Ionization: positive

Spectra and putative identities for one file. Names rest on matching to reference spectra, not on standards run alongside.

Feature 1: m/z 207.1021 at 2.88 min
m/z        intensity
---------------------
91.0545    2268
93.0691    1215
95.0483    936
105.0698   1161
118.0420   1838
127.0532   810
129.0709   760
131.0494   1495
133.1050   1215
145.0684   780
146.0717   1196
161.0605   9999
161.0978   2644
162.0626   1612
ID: C12H15O3+; most likely C12H14O3 as [M+H]+. No structure assigned.
Fragment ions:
91.0545 C7H7+
105.0698 C8H9+
118.0420 C8H6O+•
129.0709 C10H9+
131.0494 C9H7O+
161.0605 C10H9O2+
161.0978 C11H13O+
Candidates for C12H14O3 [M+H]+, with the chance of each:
ethyl P-methoxycinnamate, CCOC(=O)C=Cc1ccc(OC)cc1 (0.22)
something else (0.78)

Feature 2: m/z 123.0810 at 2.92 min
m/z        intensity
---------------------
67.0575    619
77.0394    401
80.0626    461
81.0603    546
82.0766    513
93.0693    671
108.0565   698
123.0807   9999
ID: Composition C8H11O+; not identified further.
Fragment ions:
77.0394 C6H5+
93.0693 C7H9+
108.0565 C7H8O+•
123.0807 C8H11O+ precursor

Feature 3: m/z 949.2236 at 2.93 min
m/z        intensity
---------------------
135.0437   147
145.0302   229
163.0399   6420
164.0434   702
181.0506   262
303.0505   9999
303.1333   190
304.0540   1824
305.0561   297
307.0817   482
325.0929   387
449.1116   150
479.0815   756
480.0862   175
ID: Composition C42H45O25+; not identified further. Class: Flavonoids.
Fragment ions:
163.0399 C9H7O3+
303.0505 C15H11O7+
307.0817 C15H15O7+

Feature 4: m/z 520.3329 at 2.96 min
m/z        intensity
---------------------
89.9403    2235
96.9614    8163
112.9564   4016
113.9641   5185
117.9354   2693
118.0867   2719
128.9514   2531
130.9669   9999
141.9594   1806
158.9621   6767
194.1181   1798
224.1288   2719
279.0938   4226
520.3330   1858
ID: Unknown.

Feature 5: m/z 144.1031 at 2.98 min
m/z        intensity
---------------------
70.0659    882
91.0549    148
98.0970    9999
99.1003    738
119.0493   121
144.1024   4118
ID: Composition C7H14NO2+; not identified further.
Fragment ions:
70.0659 C4H8N+
98.0970 C6H12N+
144.1024 C7H14NO2+ precursor

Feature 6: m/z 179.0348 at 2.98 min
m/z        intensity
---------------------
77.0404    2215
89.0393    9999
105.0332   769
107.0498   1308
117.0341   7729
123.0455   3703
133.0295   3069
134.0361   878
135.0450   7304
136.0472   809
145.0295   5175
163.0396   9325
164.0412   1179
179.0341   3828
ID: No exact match. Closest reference: Caffeic acid, O=C(O)C=Cc1ccc(O)c(O)c1 ([M+H]+ 181.0495), shifted by -2.0157 (-H2). Likely C9H6O4, observed as [M+H]+. The scaffold is a hypothesis.
Fragment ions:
89.0393 C7H5+
105.0332 C7H5O+
107.0498 C7H7O+
117.0341 C8H5O+
133.0295 C8H5O2+
135.0450 C8H7O2+
179.0341 C9H7O4+ precursor

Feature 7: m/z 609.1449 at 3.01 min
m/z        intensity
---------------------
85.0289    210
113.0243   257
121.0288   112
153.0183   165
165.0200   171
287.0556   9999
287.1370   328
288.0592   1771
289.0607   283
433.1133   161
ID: Composition C27H29O16+; not identified further. Class: Flavonoids.
Fragment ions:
287.0556 C15H11O6+

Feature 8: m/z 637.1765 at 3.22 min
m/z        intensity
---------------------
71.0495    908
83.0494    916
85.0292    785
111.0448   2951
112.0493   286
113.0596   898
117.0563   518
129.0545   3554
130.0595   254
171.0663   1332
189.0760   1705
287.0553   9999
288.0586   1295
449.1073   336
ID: C29H33O16+; most likely C29H32O16 as [M+H]+. No structure assigned. Class: Flavonoids.
Fragment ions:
71.0495 C4H7O+
83.0494 C5H7O+
85.0292 C4H5O2+
111.0448 C6H7O2+
113.0596 C6H9O2+
117.0563 C5H9O3+
129.0545 C6H9O3+
171.0663 C8H11O4+
189.0760 C8H13O5+
287.0553 C15H11O6+

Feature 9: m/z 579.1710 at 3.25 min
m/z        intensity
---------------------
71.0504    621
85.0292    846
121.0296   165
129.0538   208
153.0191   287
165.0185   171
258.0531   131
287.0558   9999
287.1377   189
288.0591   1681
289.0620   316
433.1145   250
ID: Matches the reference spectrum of Kaempferitrin. Formula C27H30O14, ion [M+H]+, structure c1(OC2OC(C)C(O)C(O)C2O)cc(O)c2c(=O)c(OC3OC(C)C(O)C(O)C3O)c(-c3ccc(O)cc3)oc2c1. A positional isomer or stereoisomer could give the same spectrum.
Fragment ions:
71.0504 C4H7O+
85.0292 C4H5O2+
287.0558 C15H11O6+

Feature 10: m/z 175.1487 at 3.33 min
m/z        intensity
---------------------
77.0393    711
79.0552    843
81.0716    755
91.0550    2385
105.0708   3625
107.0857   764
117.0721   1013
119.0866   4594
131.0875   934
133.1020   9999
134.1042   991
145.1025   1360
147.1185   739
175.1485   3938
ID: Composition C13H19+; not identified further.
Fragment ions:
77.0393 C6H5+
79.0552 C6H7+
91.0550 C7H7+
105.0708 C8H9+
107.0857 C8H11+
119.0866 C9H11+
131.0875 C10H11+
133.1020 C10H13+
145.1025 C11H13+
147.1185 C11H15+
175.1485 C13H19+ precursor
Candidates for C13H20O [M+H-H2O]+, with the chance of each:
2,5,5-trimethyl-1,3,6,7-tetrahydronaphthalen-2-ol, CC1(O)CC=C2C(=CCCC2(C)C)C1 (0.12)
CC1=CC2=CC(O)CC(C)(C)C2CC1 (in silico) (0.03)
something else (0.85)

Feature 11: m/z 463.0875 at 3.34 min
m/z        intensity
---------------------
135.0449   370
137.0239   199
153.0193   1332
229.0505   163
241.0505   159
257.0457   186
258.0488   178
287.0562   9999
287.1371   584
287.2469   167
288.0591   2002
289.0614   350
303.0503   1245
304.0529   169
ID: Composition C21H19O12+; not identified further. Class: Flavonoids.
Fragment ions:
153.0193 C7H5O4+
287.0562 C15H11O6+
303.0503 C15H11O7+
Candidates, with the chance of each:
O=C(O)C1OC(Oc2cc3c(O)cc(O)cc3[o+]c2-c2ccc(O)c(O)c2)C(O)C(O)C1O as [M]+ (0.10)
O=C(O)C1OC(Oc2cc(O)c3cc(O)c(-c4ccc(O)c(O)c4)[o+]c3c2)C(O)C(O)C1O as [M]+ (0.05)
Luteolin 7-glucuronide, O=C(O)C1OC(Oc2cc(O)c3c(=O)cc(-c4ccc(O)c(O)c4)oc3c2)C(O)C(O)C1O as [M+H]+ (0.04)
something else (0.81)

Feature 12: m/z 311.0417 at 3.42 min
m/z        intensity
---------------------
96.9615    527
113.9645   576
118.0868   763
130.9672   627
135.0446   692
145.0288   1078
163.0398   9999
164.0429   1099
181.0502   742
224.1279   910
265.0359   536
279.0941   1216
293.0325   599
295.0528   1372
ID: C13H11O9+; most likely C13H10O9 as [M+H]+. No structure assigned. Class: Cinnamic acids and derivatives.
Fragment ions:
135.0446 C8H7O2+
145.0288 C9H5O2+
163.0398 C9H7O3+
181.0502 C9H9O4+
265.0359 C12H9O7+
293.0325 C13H9O8+
Candidates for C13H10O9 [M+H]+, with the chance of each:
O=C(C=Cc1ccc(O)c(O)c1)OC(C(=O)O)C(=O)C(=O)O (in silico) (0.10)
something else (0.90)

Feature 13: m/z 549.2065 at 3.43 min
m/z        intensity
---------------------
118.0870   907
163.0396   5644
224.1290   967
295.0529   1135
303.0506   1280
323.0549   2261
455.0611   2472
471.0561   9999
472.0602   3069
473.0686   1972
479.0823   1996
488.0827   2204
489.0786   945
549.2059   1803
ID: Unassigned.

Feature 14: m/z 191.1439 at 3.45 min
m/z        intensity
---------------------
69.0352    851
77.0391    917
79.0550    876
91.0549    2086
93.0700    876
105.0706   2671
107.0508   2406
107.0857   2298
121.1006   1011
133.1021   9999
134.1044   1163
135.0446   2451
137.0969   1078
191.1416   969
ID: Composition C13H19O+; not identified further.
Fragment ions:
77.0391 C6H5+
79.0550 C6H7+
91.0549 C7H7+
93.0700 C7H9+
105.0706 C8H9+
107.0508 C7H7O+
107.0857 C8H11+
133.1021 C10H13+
137.0969 C9H13O+

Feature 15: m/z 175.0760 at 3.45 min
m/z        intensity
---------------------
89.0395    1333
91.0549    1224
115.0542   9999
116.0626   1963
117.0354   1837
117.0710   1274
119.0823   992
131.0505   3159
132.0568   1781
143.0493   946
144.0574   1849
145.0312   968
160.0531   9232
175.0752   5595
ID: Composition C11H11O2+; not identified further.
Fragment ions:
89.0395 C7H5+
91.0549 C7H7+
115.0542 C9H7+
116.0626 C9H8+•
117.0710 C9H9+
131.0505 C9H7O+
132.0568 C9H8O+•
143.0493 C10H7O+
144.0574 C10H8O+•
160.0531 C10H8O2+•
175.0752 C11H11O2+ precursor

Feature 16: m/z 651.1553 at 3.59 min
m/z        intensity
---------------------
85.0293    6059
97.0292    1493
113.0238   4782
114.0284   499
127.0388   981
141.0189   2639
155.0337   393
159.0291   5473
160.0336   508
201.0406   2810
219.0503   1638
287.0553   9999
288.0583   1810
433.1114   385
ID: C29H31O17+; most likely C29H30O17 as [M+H]+. No structure assigned.
Fragment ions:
85.0293 C4H5O2+
97.0292 C5H5O2+
113.0238 C5H5O3+
127.0388 C6H7O3+
141.0189 C6H5O4+
159.0291 C6H7O5+
201.0406 C8H9O6+
219.0503 C8H11O7+
287.0553 C15H11O6+

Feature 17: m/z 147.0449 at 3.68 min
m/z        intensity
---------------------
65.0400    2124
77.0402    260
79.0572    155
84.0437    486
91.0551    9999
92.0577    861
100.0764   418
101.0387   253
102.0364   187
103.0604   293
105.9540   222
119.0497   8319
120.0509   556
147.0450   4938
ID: Composition C9H7O2+; not identified further.
Fragment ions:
65.0400 C5H5+
91.0551 C7H7+
119.0497 C8H7O+
147.0450 C9H7O2+ precursor

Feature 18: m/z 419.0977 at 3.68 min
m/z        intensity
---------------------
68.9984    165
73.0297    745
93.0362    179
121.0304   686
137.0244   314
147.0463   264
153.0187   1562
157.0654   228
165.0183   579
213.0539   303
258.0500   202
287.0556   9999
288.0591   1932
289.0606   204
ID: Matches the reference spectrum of Kaempferol-3-O-arabinoside. Formula C20H18O10, ion [M+H]+, structure O=c1c(OC2OCC(O)C(O)C2O)c(-c2ccc(O)cc2)oc2cc(O)cc(O)c12. Could also be Juglanin (O=c1c(OC2OC(CO)C(O)C2O)c(-c2ccc(O)cc2)oc2cc(O)cc(O)c12).
Fragment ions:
73.0297 C3H5O2+
137.0244 C7H5O3+
153.0187 C7H5O4+
165.0183 C8H5O4+
287.0556 C15H11O6+

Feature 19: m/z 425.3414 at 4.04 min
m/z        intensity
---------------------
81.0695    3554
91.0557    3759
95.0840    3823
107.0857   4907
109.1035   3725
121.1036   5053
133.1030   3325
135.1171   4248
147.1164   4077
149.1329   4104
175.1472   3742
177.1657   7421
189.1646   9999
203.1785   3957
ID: Composition C29H45O2+; not identified further. Class: Prenol lipids.
Fragment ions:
81.0695 C6H9+
91.0557 C7H7+
107.0857 C8H11+
133.1030 C10H13+
135.1171 C10H15+
149.1329 C11H17+
177.1657 C13H21+
189.1646 C14H21+

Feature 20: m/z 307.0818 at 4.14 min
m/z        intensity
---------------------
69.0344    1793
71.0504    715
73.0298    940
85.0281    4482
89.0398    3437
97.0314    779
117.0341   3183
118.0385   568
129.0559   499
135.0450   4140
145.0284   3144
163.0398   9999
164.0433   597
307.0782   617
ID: Composition C15H15O7+; not identified further.
Fragment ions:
69.0344 C4H5O+
71.0504 C4H7O+
73.0298 C3H5O2+
85.0281 C4H5O2+
89.0398 C7H5+
117.0341 C8H5O+
129.0559 C6H9O3+
135.0450 C8H7O2+
145.0284 C9H5O2+
163.0398 C9H7O3+

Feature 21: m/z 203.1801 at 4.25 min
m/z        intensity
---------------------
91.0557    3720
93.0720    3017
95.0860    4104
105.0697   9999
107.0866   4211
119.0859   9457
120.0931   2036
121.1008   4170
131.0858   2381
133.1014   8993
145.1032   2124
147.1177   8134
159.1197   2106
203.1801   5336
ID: Composition C15H23+; not identified further.
Fragment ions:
91.0557 C7H7+
95.0860 C7H11+
105.0697 C8H9+
107.0866 C8H11+
119.0859 C9H11+
120.0931 C9H12+•
121.1008 C9H13+
131.0858 C10H11+
133.1014 C10H13+
145.1032 C11H13+
147.1177 C11H15+
203.1801 C15H23+ precursor

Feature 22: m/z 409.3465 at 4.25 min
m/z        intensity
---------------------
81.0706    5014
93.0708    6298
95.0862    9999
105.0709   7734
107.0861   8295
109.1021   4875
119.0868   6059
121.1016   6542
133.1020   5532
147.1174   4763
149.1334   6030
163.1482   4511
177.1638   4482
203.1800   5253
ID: Composition C29H45O+; not identified further.
Fragment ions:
81.0706 C6H9+
93.0708 C7H9+
95.0862 C7H11+
105.0709 C8H9+
107.0861 C8H11+
109.1021 C8H13+
119.0868 C9H11+
121.1016 C9H13+
133.1020 C10H13+
147.1174 C11H15+
149.1334 C11H17+
163.1482 C12H19+
177.1638 C13H21+
203.1800 C15H23+

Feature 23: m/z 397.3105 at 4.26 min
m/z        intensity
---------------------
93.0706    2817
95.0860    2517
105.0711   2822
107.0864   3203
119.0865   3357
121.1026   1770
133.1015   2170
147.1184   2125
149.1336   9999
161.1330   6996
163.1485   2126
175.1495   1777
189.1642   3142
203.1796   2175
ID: Composition C27H41O2+; not identified further. Class: Steroids and steroid derivatives.
Fragment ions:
93.0706 C7H9+
95.0860 C7H11+
105.0711 C8H9+
107.0864 C8H11+
119.0865 C9H11+
121.1026 C9H13+
133.1015 C10H13+
147.1184 C11H15+
149.1336 C11H17+
161.1330 C12H17+
163.1485 C12H19+
175.1495 C13H19+
189.1642 C14H21+
203.1796 C15H23+

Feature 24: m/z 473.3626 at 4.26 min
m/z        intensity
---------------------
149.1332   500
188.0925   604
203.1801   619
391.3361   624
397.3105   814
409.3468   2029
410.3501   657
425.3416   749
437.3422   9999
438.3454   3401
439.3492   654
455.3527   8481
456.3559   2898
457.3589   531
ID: C30H49O4+; most likely C30H48O4 as [M+H]+. No structure assigned.
Fragment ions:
149.1332 C11H17+
203.1801 C15H23+
391.3361 C29H43+
397.3105 C27H41O2+
409.3468 C29H45O+
425.3416 C29H45O2+
437.3422 C30H45O2+
455.3527 C30H47O3+

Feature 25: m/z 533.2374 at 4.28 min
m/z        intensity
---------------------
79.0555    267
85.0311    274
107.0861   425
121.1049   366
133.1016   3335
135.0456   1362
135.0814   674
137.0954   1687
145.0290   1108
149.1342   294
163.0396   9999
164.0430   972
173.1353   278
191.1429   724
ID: Composition C28H37O10+; not identified further.
Fragment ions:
107.0861 C8H11+
133.1016 C10H13+
135.0456 C8H7O2+
135.0814 C9H11O+
145.0290 C9H5O2+
163.0396 C9H7O3+
191.1429 C13H19O+

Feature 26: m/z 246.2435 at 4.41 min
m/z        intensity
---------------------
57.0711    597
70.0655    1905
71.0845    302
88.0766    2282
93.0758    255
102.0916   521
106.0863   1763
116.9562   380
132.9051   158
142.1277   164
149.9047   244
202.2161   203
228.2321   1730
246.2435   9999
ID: Composition C14H32NO2+; not identified further.
Fragment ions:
57.0711 C4H9+
228.2321 C14H30NO+
246.2435 C14H32NO2+ precursor

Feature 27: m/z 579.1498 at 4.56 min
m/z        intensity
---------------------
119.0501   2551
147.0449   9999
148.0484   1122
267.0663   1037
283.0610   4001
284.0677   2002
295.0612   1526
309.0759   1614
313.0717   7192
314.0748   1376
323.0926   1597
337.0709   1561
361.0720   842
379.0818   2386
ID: C30H27O12+; most likely C30H26O12 as [M+H]+. No structure assigned. Class: Flavonoids.
Fragment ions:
119.0501 C8H7O+
147.0449 C9H7O2+
267.0663 C16H11O4+
283.0610 C16H11O5+
284.0677 C16H12O5+•
295.0612 C17H11O5+
309.0759 C18H13O5+
313.0717 C17H13O6+
323.0926 C19H15O5+
337.0709 C19H13O6+
361.0720 C21H13O6+
379.0818 C21H15O7+
Candidates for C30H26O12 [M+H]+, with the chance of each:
Vitexin 2''-O-p-coumarate, O=C(C=Cc1ccc(O)cc1)OC1C(c2c(O)cc(O)c3c(=O)cc(-c4ccc(O)cc4)oc23)OC(CO)C(O)C1O (0.32)
O=C(C=Cc1ccc(O)cc1)OCC1OC(c2c(O)cc(O)c3c(=O)cc(-c4ccc(O)cc4)oc23)C(O)C(O)C1O (in silico) (0.14)
something else (0.54)

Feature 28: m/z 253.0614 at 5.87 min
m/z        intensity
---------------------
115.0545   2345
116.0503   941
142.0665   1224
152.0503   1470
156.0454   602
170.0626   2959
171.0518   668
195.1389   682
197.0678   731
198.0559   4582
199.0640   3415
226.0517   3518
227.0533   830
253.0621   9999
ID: Ion formula probably C14H9N2O3+.
Fragment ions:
116.0503 C8H6N+
152.0503 C11H6N+
156.0454 C10H6NO+
198.0559 C12H8NO2+
199.0640 C12H9NO2+•
226.0517 C13H8NO3+
253.0621 C14H9N2O3+ precursor

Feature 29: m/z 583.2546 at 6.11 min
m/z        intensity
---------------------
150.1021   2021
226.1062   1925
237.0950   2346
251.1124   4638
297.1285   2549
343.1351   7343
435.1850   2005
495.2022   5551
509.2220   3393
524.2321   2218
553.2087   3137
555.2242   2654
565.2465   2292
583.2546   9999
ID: C26H32FN10O5+ fits the precursor and fragments; [M+H]+ of C26H31FN10O5. Structure not assigned.
Fragment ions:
524.2321 C25H29FN8O4+•
553.2087 C24H26FN10O5+
555.2242 C24H28FN10O5+
565.2465 C26H30FN10O4+
583.2546 C26H32FN10O5+ precursor

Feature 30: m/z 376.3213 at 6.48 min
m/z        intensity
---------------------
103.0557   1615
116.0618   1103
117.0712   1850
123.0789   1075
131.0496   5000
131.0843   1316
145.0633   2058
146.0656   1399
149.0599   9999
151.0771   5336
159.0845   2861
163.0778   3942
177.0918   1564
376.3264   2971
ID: Composition C24H42NO2+; not identified further.
Fragment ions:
103.0557 C8H7+
116.0618 C9H8+•
117.0712 C9H9+
131.0496 C9H7O+
149.0599 C9H9O2+
151.0771 C9H11O2+
177.0918 C11H13O2+
376.3264 C24H42NO2+ precursor

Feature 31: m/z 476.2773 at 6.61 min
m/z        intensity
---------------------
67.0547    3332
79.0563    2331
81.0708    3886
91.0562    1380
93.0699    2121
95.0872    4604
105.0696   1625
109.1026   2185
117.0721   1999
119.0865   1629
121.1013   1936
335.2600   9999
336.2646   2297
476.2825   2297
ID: LPE 18:3, C23H42NO7P, [M+H]+; lysophosphatidylethanolamine by its class-specific fragments.
Fragment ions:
67.0547 C5H7+
81.0708 C6H9+
93.0699 C7H9+
95.0872 C7H11+
105.0696 C8H9+
109.1026 C8H13+
119.0865 C9H11+
121.1013 C9H13+
335.2600 C21H35O3+
476.2825 C23H43NO7P+ precursor

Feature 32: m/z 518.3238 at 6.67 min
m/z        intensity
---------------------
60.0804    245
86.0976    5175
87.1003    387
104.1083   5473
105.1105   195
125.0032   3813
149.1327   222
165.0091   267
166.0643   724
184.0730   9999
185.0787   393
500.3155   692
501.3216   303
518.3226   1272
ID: [M+H]+ of LPC 18:3, C26H48NO7P (rule-based lipid annotation).
Fragment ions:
86.0976 C5H12N+
104.1083 C5H14NO+
166.0643 C5H13NO3P+
184.0730 C9H12O4+•
500.3155 C26H47NO6P+
518.3226 C26H49NO7P+ precursor

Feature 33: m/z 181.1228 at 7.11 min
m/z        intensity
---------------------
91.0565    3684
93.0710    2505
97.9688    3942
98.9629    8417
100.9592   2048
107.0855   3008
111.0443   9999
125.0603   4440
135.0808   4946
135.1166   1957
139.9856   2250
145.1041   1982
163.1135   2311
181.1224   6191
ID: C11H17O2+; most likely C11H16O2 as [M+H]+. No structure assigned.
Fragment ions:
93.0710 C7H9+
107.0855 C8H11+
111.0443 C6H7O2+
125.0603 C7H9O2+
135.0808 C9H11O+
135.1166 C10H15+
163.1135 C11H15O+
181.1224 C11H17O2+ precursor
